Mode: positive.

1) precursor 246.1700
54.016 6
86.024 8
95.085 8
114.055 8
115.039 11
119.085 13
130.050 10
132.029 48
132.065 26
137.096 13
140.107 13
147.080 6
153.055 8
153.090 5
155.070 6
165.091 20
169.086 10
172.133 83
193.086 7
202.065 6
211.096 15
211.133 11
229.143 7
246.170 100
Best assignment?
The ion is C12H24NO4+. Estimated probability 0.98. Retention 10.6 min.
Fragment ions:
246.170 C12H24NO4+ precursor
229.143 C12H21O4+ (NH3 lost)
211.133 C12H19O3+ (H2O + NH3 lost)
172.133 C9H18NO2+ (C3H6O2 lost)
169.086 C9H13O3+ (C3H11NO lost)
165.091 C10H13O2+ (C2H11NO2 lost)
153.090 C9H13O2+ (C3H11NO2 lost)
147.080 C10H11O+ (C2H13NO3 lost)
140.107 C8H14NO+
137.096 C9H13O+
132.065 C5H10NO3+
132.029 C4H6NO4+
130.050 C5H8NO3+
119.085 C9H11+
115.039 C5H7O3+
114.055 C5H8NO2+
95.085 C7H11+
86.024 C3H4NO2+

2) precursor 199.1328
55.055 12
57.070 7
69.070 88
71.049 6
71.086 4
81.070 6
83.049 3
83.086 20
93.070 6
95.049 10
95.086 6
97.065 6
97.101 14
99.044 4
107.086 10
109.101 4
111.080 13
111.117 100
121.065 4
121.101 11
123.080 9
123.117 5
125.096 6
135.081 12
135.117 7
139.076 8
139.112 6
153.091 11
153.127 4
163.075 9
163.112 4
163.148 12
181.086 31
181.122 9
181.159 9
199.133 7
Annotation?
The ion is C11H19O3+. Estimated probability 0.99. Retention 10.5 min.
Fragment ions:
199.133 C11H19O3+ precursor
181.122 C11H17O2+ (H2O lost)
163.112 C11H15O+ (2 H2O lost)
153.091 C9H13O2+ (C2H6O lost)
139.112 C9H15O+ (C2H4O2 lost)
139.076 C8H11O2+ (C3H8O lost)
135.117 C10H15+ (CH2O2 + H2O lost)
135.081 C9H11O+ (C2H8O2 lost)
125.096 C8H13O+ (C3H6O2 lost)
123.117 C9H15+ (C2H4O3 lost)
123.080 C8H11O+ (C3H8O2 lost)
111.117 C8H15+ (C3H4O3 lost)
111.080 C7H11O+ (C4H8O2 lost)
109.101 C8H13+ (C3H6O3 lost)
107.086 C8H11+ (C3H8O3 lost)
97.101 C7H13+
97.065 C6H9O+
95.086 C7H11+
95.049 C6H7O+
93.070 C7H9+
83.086 C6H11+
81.070 C6H9+
71.086 C5H11+
71.049 C4H7O+
69.070 C5H9+
57.070 C4H9+
55.055 C4H7+

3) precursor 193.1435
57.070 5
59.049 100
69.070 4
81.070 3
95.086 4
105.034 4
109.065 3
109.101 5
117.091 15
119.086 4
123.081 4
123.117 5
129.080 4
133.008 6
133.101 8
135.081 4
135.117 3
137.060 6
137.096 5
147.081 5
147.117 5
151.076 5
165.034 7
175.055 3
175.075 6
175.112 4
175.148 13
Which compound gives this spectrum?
C9H21O4+; most likely C9H20O4 as [M+H]+. No structure assigned. Class: Organooxygen compounds. Estimated probability 0.93. Retention 10.5 min.
Fragment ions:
123.081 C8H11O+ (CH10O3 lost)
117.091 C6H13O2+ (C3H8O2 lost)
109.101 C8H13+ (CH8O4 lost)
95.086 C7H11+ (C2H10O4 lost)
59.049 C3H7O+
57.070 C4H9+
Possible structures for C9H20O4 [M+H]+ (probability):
2-[2-(2-hydroxypropoxy)propoxy]propan-1-ol, CC(O)COC(C)COC(C)CO: 0.17
3-[3-(3-hydroxypropoxy)propoxy]propan-1-ol, OCCCOCCCOCCCO: 0.07
not listed: 0.76

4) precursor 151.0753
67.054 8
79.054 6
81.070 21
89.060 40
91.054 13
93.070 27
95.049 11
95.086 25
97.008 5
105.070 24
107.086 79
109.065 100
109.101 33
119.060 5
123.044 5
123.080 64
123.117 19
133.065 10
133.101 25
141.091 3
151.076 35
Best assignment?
The ion is C9H11O2+. Estimated probability 1.00. Retention 10.7 min.
Fragment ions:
151.076 C9H11O2+ precursor
133.065 C9H9O+ (H2O lost)
123.080 C8H11O+ (CO lost)
123.044 C7H7O2+ (C2H4 lost)
109.065 C7H9O+ (C2H2O lost)
107.086 C8H11+ (CO2 lost)
105.070 C8H9+ (CH2O2 lost)
95.086 C7H11+ (C2O2 lost)
95.049 C6H7O+ (C3H4O lost)
93.070 C7H9+ (C2H2O2 lost)
91.054 C7H7+ (C2H4O2 lost)
81.070 C6H9+ (C3H2O2 lost)
79.054 C6H7+ (C3H4O2 lost)
67.054 C5H7+ (C4H4O2 lost)

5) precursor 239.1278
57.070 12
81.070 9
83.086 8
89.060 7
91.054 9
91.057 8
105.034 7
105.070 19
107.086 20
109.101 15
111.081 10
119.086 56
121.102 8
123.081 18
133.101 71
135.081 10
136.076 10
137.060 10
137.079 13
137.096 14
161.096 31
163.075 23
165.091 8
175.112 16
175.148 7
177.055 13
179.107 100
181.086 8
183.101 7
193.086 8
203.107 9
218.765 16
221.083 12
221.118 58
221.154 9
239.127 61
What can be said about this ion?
The ion is C13H19O4+. Estimated probability 0.99. Retention 10.8 min.
Fragment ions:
239.127 C13H19O4+ precursor
221.118 C13H17O3+ (H2O lost)
203.107 C13H15O2+ (2 H2O lost)
193.086 C11H13O3+ (C2H6O lost)
183.101 C10H15O3+ (C3H4O lost)
181.086 C10H13O3+ (C3H6O lost)
179.107 C11H15O2+ (C2H4O2 lost)
177.055 C10H9O3+ (C3H10O lost)
175.112 C12H15O+ (CH2O2 + H2O lost)
165.091 C10H13O2+ (C3H6O2 lost)
163.075 C10H11O2+ (C3H8O2 lost)
161.096 C11H13O+ (C2H6O3 lost)
137.096 C9H13O+
137.060 C8H9O2+
135.081 C9H11O+
133.101 C10H13+
123.081 C8H11O+
119.086 C9H11+
111.081 C7H11O+
109.101 C8H13+
107.086 C8H11+
105.070 C8H9+
105.034 C7H5O+
91.054 C7H7+
89.060 C4H9O2+
83.086 C6H11+
81.070 C6H9+
57.070 C4H9+

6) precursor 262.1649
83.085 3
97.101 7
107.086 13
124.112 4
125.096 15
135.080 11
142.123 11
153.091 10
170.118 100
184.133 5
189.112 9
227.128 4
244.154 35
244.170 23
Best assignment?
C12H24NO5+; most likely C12H23NO5 as [M+H]+. No structure assigned. Class: Fatty Acyls. Estimated probability 0.99. Retention 10.9 min.
Fragment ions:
244.154 C12H22NO4+ (H2O lost)
227.128 C12H19O4+ (H2O + NH3 lost)
189.112 C9H17O4+ (C3H7NO lost)
184.133 C10H18NO2+ (C2H6O3 lost)
170.118 C9H16NO2+ (C3H8O3 lost)
153.091 C9H13O2+
142.123 C8H16NO+
135.080 C9H11O+
125.096 C8H13O+
107.086 C8H11+
97.101 C7H13+
Possible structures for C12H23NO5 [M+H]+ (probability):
NC(=O)CCCCCCCC(=O)OCC(O)CO (in silico): 0.16
not listed: 0.84

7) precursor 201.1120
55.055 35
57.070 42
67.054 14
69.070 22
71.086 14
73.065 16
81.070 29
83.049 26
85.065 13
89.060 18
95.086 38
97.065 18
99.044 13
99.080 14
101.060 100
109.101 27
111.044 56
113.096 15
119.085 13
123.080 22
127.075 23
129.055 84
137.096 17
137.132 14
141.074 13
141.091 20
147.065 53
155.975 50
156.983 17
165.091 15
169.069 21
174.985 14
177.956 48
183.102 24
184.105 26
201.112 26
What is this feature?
No annotation. Retention 10.6 min.

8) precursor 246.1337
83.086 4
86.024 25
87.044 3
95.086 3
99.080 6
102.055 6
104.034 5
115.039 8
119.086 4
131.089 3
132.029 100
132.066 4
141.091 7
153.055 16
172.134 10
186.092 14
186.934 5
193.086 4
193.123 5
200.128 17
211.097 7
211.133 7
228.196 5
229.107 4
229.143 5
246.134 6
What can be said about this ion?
C11H20NO5+; most likely C11H19NO5 as [M+H]+. No structure assigned. Class: Carboxylic acids and derivatives. Estimated probability 0.94. Retention 10.8 min.
Fragment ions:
246.134 C11H20NO5+ precursor
229.107 C11H17O5+ (NH3 lost)
211.097 C11H15O4+ (H2O + NH3 lost)
200.128 C10H18NO3+ (CH2O2 lost)
172.134 C9H18NO2+ (C2H2O3 lost)
153.055 C8H9O3+ (C3H11NO2 lost)
141.091 C8H13O2+
132.029 C4H6NO4+
115.039 C5H7O3+
104.034 C3H6NO3+
102.055 C4H8NO2+
99.080 C6H11O+
86.024 C3H4NO2+

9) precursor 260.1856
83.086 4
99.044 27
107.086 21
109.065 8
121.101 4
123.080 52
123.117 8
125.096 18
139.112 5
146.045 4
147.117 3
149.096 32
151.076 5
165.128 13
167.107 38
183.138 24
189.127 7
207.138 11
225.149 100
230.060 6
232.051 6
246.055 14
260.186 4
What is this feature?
C13H26NO4+; most likely C13H22O4 as [M+NH4]+. No structure assigned. Estimated probability 0.97. Retention 10.3 min.
Fragment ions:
260.186 C13H26NO4+ precursor
225.149 C13H21O3+ (H2O + NH3 lost)
207.138 C13H19O2+ (2 H2O + NH3 lost)
189.127 C13H17O+ (H9NO3 lost)
183.138 C11H19O2+ (C2H7NO2 lost)
167.107 C10H15O2+ (C3H11NO2 lost)
165.128 C11H17O+ (C2H9NO3 lost)
149.096 C10H13O+
139.112 C9H15O+
125.096 C8H13O+
123.117 C9H15+
123.080 C8H11O+
109.065 C7H9O+
107.086 C8H11+
99.044 C5H7O2+

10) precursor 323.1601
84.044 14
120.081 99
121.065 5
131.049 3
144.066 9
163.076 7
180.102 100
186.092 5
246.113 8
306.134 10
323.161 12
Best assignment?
The ion is C16H23N2O5+. Class: Carboxylic acids and derivatives. Estimated probability 1.00. Retention 10.7 min.
Fragment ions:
323.161 C16H23N2O5+ precursor
306.134 C16H20NO5+ (NH3 lost)
246.113 C14H16NO3+ (C2H7NO2 lost)
186.092 C12H12NO+
180.102 C10H14NO2+
163.076 C10H11O2+
144.066 C6H10NO3+
121.065 C8H9O+
120.081 C8H10N+
84.044 C4H6NO+

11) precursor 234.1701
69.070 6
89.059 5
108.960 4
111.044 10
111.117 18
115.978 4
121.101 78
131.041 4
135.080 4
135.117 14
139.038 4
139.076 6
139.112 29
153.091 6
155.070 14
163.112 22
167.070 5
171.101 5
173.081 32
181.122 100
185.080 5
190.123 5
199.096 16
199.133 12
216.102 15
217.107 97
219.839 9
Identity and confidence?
C11H24NO4+; most likely C11H20O4 as [M+NH4]+. No structure assigned. Estimated probability 0.94. Retention 10.8 min.
Fragment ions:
199.133 C11H19O3+ (H2O + NH3 lost)
181.122 C11H17O2+ (2 H2O + NH3 lost)
171.101 C9H15O3+ (C2H9NO lost)
163.112 C11H15O+ (H9NO3 lost)
153.091 C9H13O2+ (C2H11NO2 lost)
139.112 C9H15O+ (C2H9NO3 lost)
139.076 C8H11O2+ (C3H13NO2 lost)
135.117 C10H15+ (CH9NO4 lost)
135.080 C9H11O+ (C2H13NO3 lost)
111.117 C8H15+
111.044 C6H7O2+
89.059 C4H9O2+
69.070 C5H9+

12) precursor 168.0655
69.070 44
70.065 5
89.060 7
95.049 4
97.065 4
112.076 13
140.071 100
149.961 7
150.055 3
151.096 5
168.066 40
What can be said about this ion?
The ion is C8H10NO3+. Estimated probability 0.96. Retention 10.4 min.
Fragment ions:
168.066 C8H10NO3+ precursor
140.071 C7H10NO2+ (CO lost)
112.076 C6H10NO+ (C2O2 lost)
97.065 C6H9O+ (C2HNO2 lost)
70.065 C4H8N+ (C4H2O3 lost)
69.070 C5H9+ (C3HNO3 lost)

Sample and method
Source given for the study: environmental samples
Study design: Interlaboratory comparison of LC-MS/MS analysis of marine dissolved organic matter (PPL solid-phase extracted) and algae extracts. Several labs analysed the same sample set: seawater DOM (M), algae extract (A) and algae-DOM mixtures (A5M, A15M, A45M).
Sample: method: laboratory 24; material: algae extract; extract: PPL solid-phase extraction
Title: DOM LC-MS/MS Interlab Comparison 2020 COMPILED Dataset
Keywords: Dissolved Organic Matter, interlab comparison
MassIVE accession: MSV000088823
